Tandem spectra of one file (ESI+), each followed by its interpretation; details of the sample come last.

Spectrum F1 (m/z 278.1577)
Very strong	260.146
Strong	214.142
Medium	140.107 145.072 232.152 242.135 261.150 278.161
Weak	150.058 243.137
C12H24NO6+; most likely C12H23NO6 as [M+H]+. No structure assigned. Observed at 0.5 min.
Peak formulas, by exact mass: m/z 140.107 C8H14NO+; m/z 214.142 C11H20NO3+ loss of CH2O2 + H2O; m/z 232.152 C11H22NO4+ loss of CH2O2; m/z 242.135 C12H20NO4+ loss of 2 H2O; m/z 260.146 C12H22NO5+ loss of H2O; m/z 278.161 precursor

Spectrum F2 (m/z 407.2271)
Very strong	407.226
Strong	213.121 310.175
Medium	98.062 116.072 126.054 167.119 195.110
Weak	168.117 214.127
C20H31N4O5+; most likely C20H30N4O5 as [M+H]+. No structure assigned. Observed at 0.6 min.
Peak formulas, by exact mass: m/z 126.054 C6H8NO2+; m/z 310.175 C15H24N3O4+ loss of C5H7NO; m/z 407.226 precursor
Structure candidates for C20H30N4O5 [M+H]+, most likely first: O=C(O)C1CCCN1C(=O)C1CCCN1C(=O)C1CCCN1C(=O)C1CCCN1 (in silico) (0.22); O=C(OC(=O)C1CCCN1C(=O)C1CCCN1)C1CCCN1C(=O)C1CCCN1 (0.04); none of these (0.74)

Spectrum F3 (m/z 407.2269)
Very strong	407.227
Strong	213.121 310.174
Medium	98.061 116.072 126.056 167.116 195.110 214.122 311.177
C20H31N4O5+; most likely C20H30N4O5 as [M+H]+. No structure assigned. Observed at 0.6 min.
Peak formulas, by exact mass: m/z 98.061 C5H8NO+; m/z 116.072 C5H10NO2+; m/z 126.056 C6H8NO2+; m/z 167.116 C9H15N2O+; m/z 213.121 C10H17N2O3+; m/z 310.174 C15H24N3O4+ loss of C5H7NO; m/z 407.227 precursor
Structure candidates for C20H30N4O5 [M+H]+, most likely first: O=C(O)C1CCCN1C(=O)C1CCCN1C(=O)C1CCCN1C(=O)C1CCCN1 (in silico) (0.22); O=C(OC(=O)C1CCCN1C(=O)C1CCCN1)C1CCCN1C(=O)C1CCCN1 (0.04); none of these (0.74)

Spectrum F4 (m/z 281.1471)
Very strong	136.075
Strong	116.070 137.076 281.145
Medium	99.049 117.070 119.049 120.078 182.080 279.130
C14H21N2O4+; most likely C14H20N2O4 as [M+H]+. No structure assigned. Observed at 0.6 min.
Peak formulas, by exact mass: m/z 116.070 C5H10NO2+; m/z 117.070 C9H9+; m/z 119.049 C8H7O+; m/z 136.075 C8H10NO+; m/z 182.080 C9H12NO3+ loss of C5H9NO

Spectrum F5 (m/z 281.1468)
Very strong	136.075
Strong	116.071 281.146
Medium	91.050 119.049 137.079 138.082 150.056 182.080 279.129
C14H21N2O4+; most likely C14H20N2O4 as [M+H]+. No structure assigned. Likely class: Carboxylic acids and derivatives. Observed at 0.6 min.
Peak formulas, by exact mass: m/z 91.050 C2H7N2O2+; m/z 116.071 C5H10NO2+; m/z 119.049 C8H7O+; m/z 136.075 C8H10NO+; m/z 150.056 C8H8NO2+; m/z 182.080 C9H12NO3+ loss of C5H9NO; m/z 281.146 precursor

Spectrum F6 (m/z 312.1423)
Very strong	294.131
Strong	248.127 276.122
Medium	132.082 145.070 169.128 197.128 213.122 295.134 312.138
C15H22NO6+; most likely C15H21NO6 as [M+H]+. No structure assigned. Observed at 0.8 min.
Peak formulas, by exact mass: m/z 248.127 C14H18NO3+ loss of CH2O2 + H2O; m/z 276.122 C15H18NO4+ loss of 2 H2O; m/z 294.131 C15H20NO5+ loss of H2O
Structure candidates for C15H21NO6 [M+H]+, most likely first: CC1OC(O)(CNC(Cc2ccccc2)C(=O)O)C(O)C1O (in silico) (0.14); CC1OC(O)C(NC(Cc2ccccc2)C(=O)O)C(O)C1O (in silico) (0.03); none of these (0.83)

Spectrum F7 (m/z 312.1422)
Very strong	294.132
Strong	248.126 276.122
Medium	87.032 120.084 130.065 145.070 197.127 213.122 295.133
C15H22NO6+; most likely C15H21NO6 as [M+H]+. No structure assigned. Observed at 0.8 min.
Peak formulas, by exact mass: m/z 130.065 C9H8N+; m/z 248.126 C14H18NO3+ loss of CH2O2 + H2O; m/z 276.122 C15H18NO4+ loss of 2 H2O; m/z 294.132 C15H20NO5+ loss of H2O
Structure candidates for C15H21NO6 [M+H]+, most likely first: CC1OC(O)(CNC(Cc2ccccc2)C(=O)O)C(O)C1O (in silico) (0.14); CC1OC(O)C(NC(Cc2ccccc2)C(=O)O)C(O)C1O (in silico) (0.03); none of these (0.83)

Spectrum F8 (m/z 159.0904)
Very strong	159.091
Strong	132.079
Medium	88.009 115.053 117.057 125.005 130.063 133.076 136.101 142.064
C10H11N2+; most likely C10H10N2 as [M+H]+. No structure assigned. Observed at 0.9 min.
Peak formulas, by exact mass: m/z 115.053 C9H7+ loss of CH4N2; m/z 130.063 C9H8N+ loss of CH3N; m/z 132.079 C9H10N+ loss of HCN; m/z 133.076 C8H9N2+ loss of C2H2; m/z 142.064 C10H8N+ loss of NH3; m/z 159.091 precursor
Structure candidates for C10H10N2 [M+H]+, most likely first: 1,5-Naphthalenediamine, Nc1cccc2c(N)cccc12 (0.33); none of these (0.67)

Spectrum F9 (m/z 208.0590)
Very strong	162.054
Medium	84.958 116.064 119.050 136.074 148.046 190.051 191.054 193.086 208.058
C10H10NO4+; most likely C10H9NO4 as [M+H]+. No structure assigned. Observed at 1.5 min.
Peak formulas, by exact mass: m/z 119.050 C8H7O+ loss of C2H3NO3; m/z 136.074 C8H10NO+ loss of C2O3; m/z 162.054 C9H8NO2+ loss of CH2O2; m/z 190.051 C10H8NO3+ loss of H2O; m/z 208.058 precursor
Structure candidates for C10H9NO4 [M+H]+, most likely first: 2-(6-hydroxy-2-oxo-1,3-dihydroindol-3-yl)acetic acid, O=C(O)CC1C(=O)Nc2cc(O)ccc21 (0.10); 2-(5-hydroxy-2-oxo-1,3-dihydroindol-3-yl)acetic acid, O=C(O)CC1C(=O)Nc2ccc(O)cc21 (in silico) (0.04); none of these (0.86)

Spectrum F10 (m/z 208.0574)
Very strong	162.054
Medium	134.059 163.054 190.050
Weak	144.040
C10H10NO4+; most likely C10H9NO4 as [M+H]+. No structure assigned. Observed at 1.5 min.
Peak formulas, by exact mass: m/z 134.059 C8H8NO+ loss of C2H2O3; m/z 162.054 C9H8NO2+ loss of CH2O2; m/z 190.050 C10H8NO3+ loss of H2O
Structure candidates for C10H9NO4 [M+H]+, most likely first: 2-(6-hydroxy-2-oxo-1,3-dihydroindol-3-yl)acetic acid, O=C(O)CC1C(=O)Nc2cc(O)ccc21 (0.08); 2-(7-hydroxy-2-oxo-1,3-dihydroindol-3-yl)acetic acid, O=C(O)CC1C(=O)Nc2c(O)cccc21 (0.07); 2-(5-hydroxy-2-oxo-1,3-dihydroindol-3-yl)acetic acid, O=C(O)CC1C(=O)Nc2ccc(O)cc21 (in silico) (0.05); none of these (0.80)

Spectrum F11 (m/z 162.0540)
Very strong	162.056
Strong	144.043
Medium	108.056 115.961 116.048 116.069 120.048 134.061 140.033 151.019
The ion is C9H8NO2+. Likely class: Quinolines and derivatives. May be an in-source fragment. Observed at 1.5 min.
Peak formulas, by exact mass: m/z 116.048 C8H6N+ loss of CH2O2; m/z 134.061 C8H8NO+ loss of CO; m/z 144.043 C9H6NO+ loss of H2O; m/z 162.056 precursor

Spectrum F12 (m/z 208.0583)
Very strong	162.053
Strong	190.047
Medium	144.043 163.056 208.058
C10H10NO4+; most likely C10H9NO4 as [M+H]+. No structure assigned. Observed at 1.5 min.
Peak formulas, by exact mass: m/z 144.043 C9H6NO+ loss of CH2O2 + H2O; m/z 162.053 C9H8NO2+ loss of CH2O2; m/z 190.047 C10H8NO3+ loss of H2O; m/z 208.058 precursor
Structure candidates for C10H9NO4 [M+H]+, most likely first: 2-(6-hydroxy-2-oxo-1,3-dihydroindol-3-yl)acetic acid, O=C(O)CC1C(=O)Nc2cc(O)ccc21 (0.08); 2-(7-hydroxy-2-oxo-1,3-dihydroindol-3-yl)acetic acid, O=C(O)CC1C(=O)Nc2c(O)cccc21 (0.07); 2-(5-hydroxy-2-oxo-1,3-dihydroindol-3-yl)acetic acid, O=C(O)CC1C(=O)Nc2ccc(O)cc21 (in silico) (0.05); none of these (0.80)

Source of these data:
Source: Homo sapiens
Mass spectrometer: impact
Run details: material: feces; time: day 12; extract: ethanol-water (9:1); clinical group: healthy; method: C18 reverse phase, ESI positive, Maxis Impact HD
Study: Malawi Legume Study
